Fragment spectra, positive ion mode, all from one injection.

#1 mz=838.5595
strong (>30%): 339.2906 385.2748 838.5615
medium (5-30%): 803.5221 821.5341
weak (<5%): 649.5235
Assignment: Tentative composition C46H81NO10P+. Elutes at 305 s.
Fragment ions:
m/z 838.5615 C46H81NO10P+ (precursor)
m/z 821.5341 C46H78O10P+ loss of NH3
m/z 803.5221 C46H76O9P+ loss of H2O + NH3
m/z 339.2906 C21H39O3+

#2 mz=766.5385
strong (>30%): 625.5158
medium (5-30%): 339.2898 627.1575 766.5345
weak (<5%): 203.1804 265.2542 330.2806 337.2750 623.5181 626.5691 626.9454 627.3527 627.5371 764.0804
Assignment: Lipid: PE 38:5 (C43H76NO8P, [M+H]+). Elutes at 395 s.
Fragment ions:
m/z 766.5345 C43H77NO8P+ (precursor)
m/z 339.2898 C21H39O3+
m/z 330.2806 C22H36NO+

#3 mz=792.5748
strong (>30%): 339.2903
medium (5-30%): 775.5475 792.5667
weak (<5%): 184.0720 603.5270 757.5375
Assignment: Ion C42H83NO10P+, likely [M+NH4]+ of C42H79O10P; structure open. Elutes at 338 s.
Fragment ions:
m/z 775.5475 C42H80O10P+ loss of NH3
m/z 757.5375 C42H78O9P+ loss of H2O + NH3
m/z 339.2903 C21H39O3+

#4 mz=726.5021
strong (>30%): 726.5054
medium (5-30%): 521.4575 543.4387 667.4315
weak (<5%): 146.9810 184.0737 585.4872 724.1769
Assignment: Lipid PC 30:1 (C38H74NO8P, [M+Na]+); chains and positions are not fixed. Elutes at 332 s.
Fragment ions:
m/z 726.5054 C38H74NNaO8P+ (precursor)
m/z 667.4315 C35H65NaO8P+ loss of C3H9N

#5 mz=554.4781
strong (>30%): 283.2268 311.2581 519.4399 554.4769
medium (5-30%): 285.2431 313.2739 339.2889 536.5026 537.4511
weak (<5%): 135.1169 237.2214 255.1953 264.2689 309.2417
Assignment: diacylglycerol; DG 14:1_16:1; C33H60O5; [M+NH4]+. Elutes at 398 s.
Fragment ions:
m/z 554.4769 C33H64NO5+ (precursor)
m/z 537.4511 C33H61O5+ loss of NH3
m/z 519.4399 C33H59O4+ loss of H2O + NH3
m/z 339.2889 C21H39O3+
m/z 313.2739 C19H37O3+
m/z 311.2581 C19H35O3+
m/z 285.2431 C17H33O3+
m/z 283.2268 C17H31O3+
m/z 255.1953 C15H27O3+

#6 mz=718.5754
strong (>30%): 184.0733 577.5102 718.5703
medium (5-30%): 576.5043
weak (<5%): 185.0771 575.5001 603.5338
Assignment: [M+H]+ of PC O-32:1, C40H80NO7P (rule-based lipid annotation). Elutes at 400 s.
Fragment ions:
m/z 718.5703 C40H81NO7P+ (precursor)
m/z 184.0733 C5H15NO4P+

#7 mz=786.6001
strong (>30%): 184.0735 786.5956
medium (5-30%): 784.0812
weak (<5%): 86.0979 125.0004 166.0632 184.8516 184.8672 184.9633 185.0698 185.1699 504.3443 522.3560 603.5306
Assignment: PC 36:2, C44H84NO8P, [M+H]+; phosphatidylcholine by its class-specific fragments. Elutes at 422 s.
Fragment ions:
m/z 786.5956 C44H85NO8P+ (precursor)
m/z 522.3560 C26H53NO7P+
m/z 504.3443 C26H51NO6P+
m/z 184.0735 C5H15NO4P+
m/z 125.0004 C2H6O4P+

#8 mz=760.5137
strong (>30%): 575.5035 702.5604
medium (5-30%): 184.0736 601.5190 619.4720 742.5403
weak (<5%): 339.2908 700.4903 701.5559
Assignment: [M+H]+ of PS 34:2, C40H74NO10P (rule-based lipid annotation). Elutes at 322 s.
Fragment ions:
m/z 619.4720 C34H68O7P+
m/z 601.5190 C39H69O4+
m/z 575.5035 C37H67O4+

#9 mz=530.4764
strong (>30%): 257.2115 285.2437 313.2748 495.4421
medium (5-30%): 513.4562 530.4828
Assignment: Lipid: DG 28:0 (C31H60O5, [M+NH4]+). Only the total of carbons and double bonds is known. Elutes at 410 s.
Fragment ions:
m/z 530.4828 C31H64NO5+ (precursor)
m/z 513.4562 C31H61O5+ loss of NH3
m/z 495.4421 C31H59O4+ loss of H2O + NH3
m/z 313.2748 C19H37O3+
m/z 285.2437 C17H33O3+
m/z 257.2115 C15H29O3+

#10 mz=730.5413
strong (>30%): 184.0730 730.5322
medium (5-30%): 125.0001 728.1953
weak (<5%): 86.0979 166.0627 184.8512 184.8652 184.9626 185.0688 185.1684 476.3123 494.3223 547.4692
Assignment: PC 32:2, C40H76NO8P, [M+H]+; phosphatidylcholine by its class-specific fragments. Elutes at 345 s.
Fragment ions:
m/z 730.5322 C40H77NO8P+ (precursor)
m/z 494.3223 C24H49NO7P+
m/z 476.3123 C24H47NO6P+
m/z 184.0730 C5H15NO4P+
m/z 125.0001 C2H6O4P+

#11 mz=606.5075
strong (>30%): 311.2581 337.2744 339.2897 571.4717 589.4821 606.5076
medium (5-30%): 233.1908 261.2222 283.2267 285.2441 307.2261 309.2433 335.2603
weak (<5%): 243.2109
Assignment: diacylglycerol; DG 34:4; C37H64O5; [M+NH4]+. Elutes at 423 s.
Fragment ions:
m/z 606.5076 C37H68NO5+ (precursor)
m/z 589.4821 C37H65O5+ loss of NH3
m/z 571.4717 C37H63O4+ loss of H2O + NH3
m/z 339.2897 C21H39O3+
m/z 337.2744 C21H37O3+
m/z 335.2603 C21H35O3+
m/z 311.2581 C19H35O3+
m/z 309.2433 C19H33O3+
m/z 307.2261 C19H31O3+
m/z 285.2441 C17H33O3+
m/z 283.2267 C17H31O3+
m/z 261.2222 C18H29O+
m/z 243.2109 C18H27+
m/z 233.1908 C16H25O+

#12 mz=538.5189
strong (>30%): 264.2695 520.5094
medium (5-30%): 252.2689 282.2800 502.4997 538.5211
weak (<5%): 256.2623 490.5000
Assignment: Fragments are those of a ceramide. Mass fits Cer 18:1;O2/16:0, C34H67NO3, as [M+H]+. Double-bond positions are not determined. Elutes at 413 s.
Fragment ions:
m/z 538.5211 C34H68NO3+ (precursor)
m/z 520.5094 C34H66NO2+ loss of H2O
m/z 502.4997 C34H64NO+ loss of 2 H2O
m/z 490.5000 C33H64NO+ loss of CH4O2
m/z 282.2800 C18H36NO+
m/z 264.2695 C18H34N+
m/z 252.2689 C17H34N+

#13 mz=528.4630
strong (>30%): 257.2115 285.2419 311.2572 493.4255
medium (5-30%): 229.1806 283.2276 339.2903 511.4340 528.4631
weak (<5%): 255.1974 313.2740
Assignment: DG 28:1, C31H58O5, [M+NH4]+; diacylglycerol by its class-specific fragments. Elutes at 380 s.
Fragment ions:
m/z 528.4631 C31H62NO5+ (precursor)
m/z 511.4340 C31H59O5+ loss of NH3
m/z 493.4255 C31H57O4+ loss of H2O + NH3
m/z 339.2903 C21H39O3+
m/z 313.2740 C19H37O3+
m/z 311.2572 C19H35O3+
m/z 285.2419 C17H33O3+
m/z 283.2276 C17H31O3+
m/z 257.2115 C15H29O3+
m/z 229.1806 C13H25O3+

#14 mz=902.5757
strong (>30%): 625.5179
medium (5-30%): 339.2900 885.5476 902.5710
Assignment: Ion C47H85NO13P+, likely [M+NH4]+ of C47H81O13P; structure open. Class: Glycerophospholipids. Elutes at 322 s.
Fragment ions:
m/z 902.5710 C47H85NO13P+ (precursor)
m/z 885.5476 C47H82O13P+ loss of NH3
m/z 339.2900 C21H39O3+

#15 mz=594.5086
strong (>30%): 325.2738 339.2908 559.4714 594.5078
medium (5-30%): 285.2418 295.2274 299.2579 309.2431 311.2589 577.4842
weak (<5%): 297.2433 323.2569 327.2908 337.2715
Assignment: Level 3: DG 33:3 | C36H64O5 | [M+NH4]+. Elutes at 431 s.
Fragment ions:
m/z 594.5078 C36H68NO5+ (precursor)
m/z 577.4842 C36H65O5+ loss of NH3
m/z 559.4714 C36H63O4+ loss of H2O + NH3
m/z 339.2908 C21H39O3+
m/z 327.2908 C20H39O3+
m/z 325.2738 C20H37O3+
m/z 311.2589 C19H35O3+
m/z 309.2431 C19H33O3+
m/z 299.2579 C18H35O3+
m/z 295.2274 C18H31O3+
m/z 285.2418 C17H33O3+

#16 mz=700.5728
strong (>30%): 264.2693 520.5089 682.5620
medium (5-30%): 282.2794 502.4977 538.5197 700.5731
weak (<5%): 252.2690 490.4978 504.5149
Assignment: Level 3: HexCer 18:1;O2/16:0 | C40H77NO8 | [M+H]+. Elutes at 374 s.
Fragment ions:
m/z 700.5731 C40H78NO8+ (precursor)
m/z 682.5620 C40H76NO7+ loss of H2O
m/z 538.5197 C34H68NO3+
m/z 520.5089 C34H66NO2+
m/z 504.5149 C34H66NO+
m/z 502.4977 C34H64NO+
m/z 282.2794 C18H36NO+
m/z 264.2693 C18H34N+
m/z 252.2690 C17H34N+

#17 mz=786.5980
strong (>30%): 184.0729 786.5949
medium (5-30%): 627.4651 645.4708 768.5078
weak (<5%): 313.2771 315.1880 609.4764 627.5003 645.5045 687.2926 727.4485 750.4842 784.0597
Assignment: Fragments are those of a phosphatidylcholine. Mass fits PC 36:2, C44H84NO8P, as [M+H]+. Elutes at 236 s.
Fragment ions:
m/z 786.5949 C44H85NO8P+ (precursor)
m/z 627.4651 C35H66NO6P+•
m/z 184.0729 C5H15NO4P+

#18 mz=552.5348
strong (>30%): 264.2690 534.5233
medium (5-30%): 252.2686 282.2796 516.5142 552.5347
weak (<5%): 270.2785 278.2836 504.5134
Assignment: Head-group and chain ions give ceramide: Cer 18:1;O2/17:0, C35H69NO3, [M+H]+. Elutes at 428 s.
Fragment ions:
m/z 552.5347 C35H70NO3+ (precursor)
m/z 534.5233 C35H68NO2+ loss of H2O
m/z 516.5142 C35H66NO+ loss of 2 H2O
m/z 504.5134 C34H66NO+ loss of CH4O2
m/z 282.2796 C18H36NO+
m/z 264.2690 C18H34N+
m/z 252.2686 C17H34N+

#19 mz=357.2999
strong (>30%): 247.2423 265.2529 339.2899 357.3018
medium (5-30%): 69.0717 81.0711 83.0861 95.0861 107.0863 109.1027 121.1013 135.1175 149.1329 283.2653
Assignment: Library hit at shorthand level: MG 18:1 | C21H40O4 | [M+H]+. Elutes at 168 s.
Fragment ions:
m/z 357.3018 C21H41O4+ (precursor)
m/z 339.2899 C21H39O3+ loss of H2O
m/z 283.2653 C18H35O2+ loss of C3H6O2
m/z 265.2529 C18H33O+ loss of C3H8O3
m/z 247.2423 C18H31+
m/z 149.1329 C11H17+
m/z 135.1175 C10H15+
m/z 121.1013 C9H13+
m/z 107.0863 C8H11+
m/z 95.0861 C7H11+
m/z 83.0861 C6H11+
m/z 81.0711 C6H9+

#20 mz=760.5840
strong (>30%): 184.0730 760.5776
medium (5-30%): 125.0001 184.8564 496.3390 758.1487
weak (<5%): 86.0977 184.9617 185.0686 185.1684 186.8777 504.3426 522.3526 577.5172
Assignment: Fragments are those of a phosphatidylcholine. Mass fits PC 34:1, C42H82NO8P, as [M+H]+. Elutes at 407 s.
Fragment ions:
m/z 577.5172 C37H69O4+
m/z 496.3390 C24H51NO7P+
m/z 184.0730 C5H15NO4P+
m/z 125.0001 C2H6O4P+
m/z 86.0977 C5H12N+

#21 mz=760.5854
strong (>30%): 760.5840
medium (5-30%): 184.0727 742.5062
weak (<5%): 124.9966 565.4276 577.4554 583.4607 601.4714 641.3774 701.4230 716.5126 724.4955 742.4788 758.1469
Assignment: Fragments are those of a phosphatidylcholine. Mass fits PC 34:1, C42H82NO8P, as [M+H]+. Elutes at 209 s.
Fragment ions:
m/z 760.5840 C42H83NO8P+ (precursor)
m/z 184.0727 C5H15NO4P+

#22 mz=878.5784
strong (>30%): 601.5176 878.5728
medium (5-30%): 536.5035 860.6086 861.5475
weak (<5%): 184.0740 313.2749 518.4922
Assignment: phosphatidylinositol; PI 36:3; C45H81O13P; [M+NH4]+. Only the total of carbons and double bonds is known. Elutes at 341 s.
Fragment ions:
m/z 878.5728 C45H85NO13P+ (precursor)
m/z 861.5475 C45H82O13P+ loss of NH3
m/z 601.5176 C39H69O4+
m/z 536.5035 C34H66NO3+
m/z 313.2749 C19H37O3+

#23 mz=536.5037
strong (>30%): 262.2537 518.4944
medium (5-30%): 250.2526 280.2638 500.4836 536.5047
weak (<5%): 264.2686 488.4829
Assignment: Ion C34H66NO3+, likely [M+H]+ of C34H65NO3; structure open. Class: Sphingolipids. Elutes at 385 s.
Fragment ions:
m/z 536.5047 C34H66NO3+ (precursor)
m/z 518.4944 C34H64NO2+ loss of H2O
m/z 500.4836 C34H62NO+ loss of 2 H2O
m/z 280.2638 C18H34NO+
m/z 262.2537 C18H32N+
m/z 250.2526 C17H32N+

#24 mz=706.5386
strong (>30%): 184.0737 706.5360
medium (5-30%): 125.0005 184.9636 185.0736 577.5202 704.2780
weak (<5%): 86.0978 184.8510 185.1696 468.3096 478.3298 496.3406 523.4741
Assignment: Fragments are those of a phosphatidylcholine. Mass fits PC 30:0, C38H76NO8P, as [M+H]+. Elutes at 367 s.
Fragment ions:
m/z 706.5360 C38H77NO8P+ (precursor)
m/z 577.5202 C37H69O4+
m/z 496.3406 C24H51NO7P+
m/z 184.0737 C5H15NO4P+
m/z 125.0005 C2H6O4P+

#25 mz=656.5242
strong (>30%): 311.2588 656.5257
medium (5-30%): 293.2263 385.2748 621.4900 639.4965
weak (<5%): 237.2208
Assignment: Lipid: DG 16:1_22:6 (C41H66O5, [M+NH4]+). Elutes at 423 s.
Fragment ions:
m/z 656.5257 C41H70NO5+ (precursor)
m/z 639.4965 C41H67O5+ loss of NH3
m/z 621.4900 C41H65O4+ loss of H2O + NH3
m/z 385.2748 C25H37O3+
m/z 311.2588 C19H35O3+
m/z 293.2263 C22H29+

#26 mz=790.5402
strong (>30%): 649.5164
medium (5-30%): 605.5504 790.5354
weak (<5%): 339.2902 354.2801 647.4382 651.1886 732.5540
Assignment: phosphatidylethanolamine; PE 40:7; C45H76NO8P; [M+H]+. Only the total of carbons and double bonds is known. Elutes at 386 s.
Fragment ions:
m/z 790.5354 C45H77NO8P+ (precursor)
m/z 605.5504 C39H73O4+

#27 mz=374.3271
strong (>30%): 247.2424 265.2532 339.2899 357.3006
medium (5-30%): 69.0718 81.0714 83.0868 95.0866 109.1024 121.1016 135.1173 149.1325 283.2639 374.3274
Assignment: Lipid MG 18:1 (C21H40O4, [M+NH4]+); chains and positions are not fixed. Elutes at 179 s.
Fragment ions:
m/z 374.3274 C21H44NO4+ (precursor)
m/z 357.3006 C21H41O4+ loss of NH3
m/z 339.2899 C21H39O3+ loss of H2O + NH3
m/z 283.2639 C18H35O2+ loss of C3H9NO2
m/z 265.2532 C18H33O+
m/z 247.2424 C18H31+
m/z 149.1325 C11H17+
m/z 135.1173 C10H15+
m/z 121.1016 C9H13+
m/z 109.1024 C8H13+
m/z 95.0866 C7H11+
m/z 83.0868 C6H11+

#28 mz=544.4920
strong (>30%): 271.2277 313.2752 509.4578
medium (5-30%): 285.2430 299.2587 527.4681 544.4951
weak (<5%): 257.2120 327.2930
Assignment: diacylglycerol; DG 29:0; C32H62O5; [M+NH4]+. Sum composition; the individual chains are not resolved. Elutes at 423 s.
Fragment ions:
m/z 544.4951 C32H66NO5+ (precursor)
m/z 527.4681 C32H63O5+ loss of NH3
m/z 509.4578 C32H61O4+ loss of H2O + NH3
m/z 313.2752 C19H37O3+
m/z 299.2587 C18H35O3+
m/z 285.2430 C17H33O3+
m/z 271.2277 C16H31O3+

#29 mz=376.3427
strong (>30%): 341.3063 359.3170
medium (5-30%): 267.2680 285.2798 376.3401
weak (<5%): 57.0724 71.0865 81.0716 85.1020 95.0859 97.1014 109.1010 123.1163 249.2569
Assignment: Ion C21H46NO4+, likely [M+NH4]+ of C21H42O4; structure open. Class: Glycerolipids. Elutes at 227 s.
Fragment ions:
m/z 376.3401 C21H46NO4+ (precursor)
m/z 359.3170 C21H43O4+ loss of NH3
m/z 341.3063 C21H41O3+ loss of H2O + NH3
m/z 285.2798 C18H37O2+ loss of C3H9NO2
m/z 267.2680 C18H35O+

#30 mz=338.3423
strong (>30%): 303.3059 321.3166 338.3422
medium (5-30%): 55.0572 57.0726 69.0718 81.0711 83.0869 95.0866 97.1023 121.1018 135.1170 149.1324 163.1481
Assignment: FA 22:1 amide, C22H43NO, [M+H]+ (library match). Double-bond position and branching are not determined. Elutes at 273 s.
Fragment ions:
m/z 338.3422 C22H44NO+ (precursor)
m/z 321.3166 C22H41O+ loss of NH3
m/z 303.3059 C22H39+ loss of H2O + NH3
m/z 163.1481 C12H19+
m/z 149.1324 C11H17+
m/z 135.1170 C10H15+
m/z 121.1018 C9H13+
m/z 97.1023 C7H13+
m/z 95.0866 C7H11+
m/z 83.0869 C6H11+
m/z 81.0711 C6H9+

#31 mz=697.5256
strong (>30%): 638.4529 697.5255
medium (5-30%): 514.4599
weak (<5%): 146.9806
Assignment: Lipid SM 32:1;O2 (C37H75N2O6P, [M+Na]+); chains and positions are not fixed. Elutes at 312 s.
Fragment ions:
m/z 697.5255 C37H75N2NaO6P+ (precursor)
m/z 638.4529 C34H66NNaO6P+ loss of C3H9N

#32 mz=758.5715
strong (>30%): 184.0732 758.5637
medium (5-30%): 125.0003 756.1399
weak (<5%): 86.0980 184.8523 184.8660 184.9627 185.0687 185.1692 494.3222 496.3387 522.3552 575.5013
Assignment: PC 34:2, C42H80NO8P, [M+H]+; phosphatidylcholine by its class-specific fragments. Elutes at 388 s.
Fragment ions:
m/z 758.5637 C42H81NO8P+ (precursor)
m/z 522.3552 C26H53NO7P+
m/z 184.0732 C5H15NO4P+
m/z 125.0003 C2H6O4P+

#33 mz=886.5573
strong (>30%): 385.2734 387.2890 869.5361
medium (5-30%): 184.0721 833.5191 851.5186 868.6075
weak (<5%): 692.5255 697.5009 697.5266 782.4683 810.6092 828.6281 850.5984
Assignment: Ion C50H81NO10P+, likely [M+NH4]+ of C50H77O10P; structure open. Elutes at 297 s.
Fragment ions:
m/z 869.5361 C50H78O10P+ loss of NH3
m/z 833.5191 C50H74O8P+ loss of 2 H2O + NH3
m/z 387.2890 C25H39O3+

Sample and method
Species: Homo sapiens
Strain: Huh-7
Material: cultured liver cells
Method: positive mode QTOF
Data set: Metabolomics Workbench ST000665 - GNPS - Nonalcoholic fatty liver disease (NAFLD) Studies
